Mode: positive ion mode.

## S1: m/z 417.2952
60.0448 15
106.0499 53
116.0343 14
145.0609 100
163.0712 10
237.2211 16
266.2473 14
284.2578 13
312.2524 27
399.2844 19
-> C21H41N2O6+; most likely C21H40N2O6 as [M+H]+. No structure assigned. Estimated probability 1.00. Retention 307 s.
Assigned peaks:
- 60.0448 C2H6NO+
- 106.0499 C3H8NO3+
- 116.0343 C4H6NO3+
- 145.0609 C5H9N2O3+
- 163.0712 C5H11N2O4+
- 237.2211 C16H29O+
- 266.2473 C17H32NO+
- 284.2578 C17H34NO2+
- 312.2524 C18H34NO3+
- 399.2844 C21H39N2O5+
Candidates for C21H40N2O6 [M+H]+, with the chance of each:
- 0.15 CCCCCCCCCCCCCC(O)CC(=O)NCC(=O)NC(CO)C(=O)O (in silico)
- 0.06 CC(C)CCCCCCCCCCC(O)CC(=O)NCC(=O)NC(CO)C(=O)O (in silico)
- 0.79 not listed

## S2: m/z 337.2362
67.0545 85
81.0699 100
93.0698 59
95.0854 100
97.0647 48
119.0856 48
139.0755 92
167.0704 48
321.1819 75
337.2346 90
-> The ion is C20H33O4+. Estimated probability 1.00. Retention 307 s.
Assigned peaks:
- 67.0545 C5H7+
- 81.0699 C6H9+
- 93.0698 C7H9+
- 95.0854 C7H11+
- 97.0647 C6H9O+
- 119.0856 C9H11+
- 139.0755 C8H11O2+
- 167.0704 C9H11O3+
- 337.2346 C20H33O4+ (precursor)

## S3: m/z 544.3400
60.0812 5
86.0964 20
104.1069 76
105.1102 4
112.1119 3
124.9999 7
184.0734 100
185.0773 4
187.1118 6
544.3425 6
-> lysophosphatidylcholine; LPC 20:4; C28H50NO7P; [M+H]+. Retention 308 s.
Assigned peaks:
- 60.0812 C3H10N+
- 86.0964 C5H12N+
- 104.1069 C5H14NO+
- 124.9999 C2H6O4P+
- 184.0734 C5H15NO4P+
- 187.1118 C13H15O+
- 544.3425 C28H51NO7P+ (precursor)

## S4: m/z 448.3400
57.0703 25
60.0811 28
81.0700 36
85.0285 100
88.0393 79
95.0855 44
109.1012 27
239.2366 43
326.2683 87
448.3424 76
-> Tentative: CAR 20:4 (C27H45NO4, [M+H]+). Double-bond position and branching are not determined. Retention 311 s.
Assigned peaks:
- 57.0703 C4H9+
- 60.0811 C3H10N+
- 81.0700 C6H9+
- 85.0285 C4H5O2+
- 95.0855 C7H11+
- 109.1012 C8H13+
- 448.3424 C27H46NO4+ (precursor)

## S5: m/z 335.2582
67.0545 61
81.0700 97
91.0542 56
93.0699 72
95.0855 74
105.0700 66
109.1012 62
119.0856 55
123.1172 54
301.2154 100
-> The ion is C21H35O3+. Estimated probability 0.99. Retention 315 s.
Assigned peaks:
- 67.0545 C5H7+
- 81.0700 C6H9+
- 91.0542 C7H7+
- 93.0699 C7H9+
- 95.0855 C7H11+
- 105.0700 C8H9+
- 109.1012 C8H13+
- 119.0856 C9H11+
- 123.1172 C9H15+
- 301.2154 C20H29O2+

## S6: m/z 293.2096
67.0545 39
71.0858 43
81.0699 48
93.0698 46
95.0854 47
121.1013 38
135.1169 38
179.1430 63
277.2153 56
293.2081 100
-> Unknown. Retention 317 s.

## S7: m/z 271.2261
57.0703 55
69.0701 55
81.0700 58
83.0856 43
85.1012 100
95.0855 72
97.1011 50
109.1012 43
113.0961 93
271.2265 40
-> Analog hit: FA 18:1;O2 | [M+H-H2O]+ | delta -26.0157 | -C2H2. That gives C16H31O3+. The scaffold is a hypothesis. Retention 318 s.
Assigned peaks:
- 57.0703 C4H9+
- 69.0701 C5H9+
- 81.0700 C6H9+
- 83.0856 C6H11+
- 85.1012 C6H13+
- 95.0855 C7H11+
- 97.1011 C7H13+
- 109.1012 C8H13+
- 113.0961 C7H13O+
- 271.2265 C16H31O3+ (precursor)

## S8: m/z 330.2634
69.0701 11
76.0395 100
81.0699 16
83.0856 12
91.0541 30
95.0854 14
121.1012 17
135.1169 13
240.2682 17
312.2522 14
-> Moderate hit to 3-hydroxyhexadecanoyl glycine, CCCCCCCCCCCCCC(O)CC(=O)NCC(=O)O; C18H35NO4 as [M+H]+. The formula is firmer than the structure. Chain, branch and double-bond positions are not determined. Retention 320 s.
Assigned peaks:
- 69.0701 C5H9+
- 76.0395 C2H6NO2+
- 81.0699 C6H9+
- 83.0856 C6H11+
- 95.0854 C7H11+
- 121.1012 C9H13+
- 135.1169 C10H15+
- 312.2522 C18H34NO3+

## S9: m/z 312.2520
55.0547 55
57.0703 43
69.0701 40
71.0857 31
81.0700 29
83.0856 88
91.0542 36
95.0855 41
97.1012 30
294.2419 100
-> The ion is C18H34NO3+. Estimated probability 0.99. Retention 321 s.
Assigned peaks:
- 55.0547 C4H7+
- 57.0703 C4H9+
- 69.0701 C5H9+
- 71.0857 C5H11+
- 81.0700 C6H9+
- 83.0856 C6H11+
- 91.0542 C7H7+
- 95.0855 C7H11+
- 97.1012 C7H13+
- 294.2419 C18H32NO2+

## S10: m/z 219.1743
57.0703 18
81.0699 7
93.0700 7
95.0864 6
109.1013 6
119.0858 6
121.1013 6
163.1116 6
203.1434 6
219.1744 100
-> The ion is C15H23O+. Estimated probability 1.00. Retention 322 s.
Assigned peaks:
- 57.0703 C4H9+
- 81.0699 C6H9+
- 93.0700 C7H9+
- 95.0864 C7H11+
- 109.1013 C8H13+
- 119.0858 C9H11+
- 121.1013 C9H13+
- 163.1116 C11H15O+
- 203.1434 C14H19O+
- 219.1744 C15H23O+ (precursor)
Candidates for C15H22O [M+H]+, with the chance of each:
- 0.24 3,5-Di-tert-butylbenzaldehyde, CC(C)(C)c1cc(C=O)cc(C(C)(C)C)c1
- 0.76 not listed

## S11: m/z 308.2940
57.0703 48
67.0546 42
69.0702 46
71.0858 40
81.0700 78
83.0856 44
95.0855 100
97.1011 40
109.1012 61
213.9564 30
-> The ion is C20H38NO+. Estimated probability 0.99. Retention 324 s.
Assigned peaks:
- 57.0703 C4H9+
- 67.0546 C5H7+
- 69.0702 C5H9+
- 71.0858 C5H11+
- 81.0700 C6H9+
- 83.0856 C6H11+
- 95.0855 C7H11+
- 97.1011 C7H13+
- 109.1012 C8H13+

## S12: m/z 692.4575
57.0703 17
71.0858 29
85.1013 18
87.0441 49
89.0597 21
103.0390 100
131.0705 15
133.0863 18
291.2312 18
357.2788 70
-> C35H66NO12+; most likely C35H62O12 as [M+NH4]+. No structure assigned. Estimated probability 0.98. Retention 326 s.
Assigned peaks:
- 57.0703 C4H9+
- 71.0858 C5H11+
- 85.1013 C6H13+
- 87.0441 C4H7O2+
- 89.0597 C4H9O2+
- 103.0390 C4H7O3+
- 131.0705 C6H11O3+
- 133.0863 C6H13O3+
- 291.2312 C19H31O2+
- 357.2788 C24H37O2+
Candidates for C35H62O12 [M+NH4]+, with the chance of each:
- 0.48 CCCCCCCCCc1ccc(OCCOCCOCCOCCOCCOCCOCCOCCOCCOCC(=O)O)cc1
- 0.07 CCC(C)CCC(CC)c1ccc(OCCOCCOCCOCCOCCOCCOCCOCCOCCOCC(=O)O)cc1
- 0.45 not listed

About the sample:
Sample origin: Mus musculus
Mass spectrometer: Q Exactive
Health: healthy
Time: age 15.5 weeks
Medium: high-fat diet
Material: feces
Genotype: Ldlr knockout
Method: RPLC positive mode Q Exactive
Treatment: air (control)
Title: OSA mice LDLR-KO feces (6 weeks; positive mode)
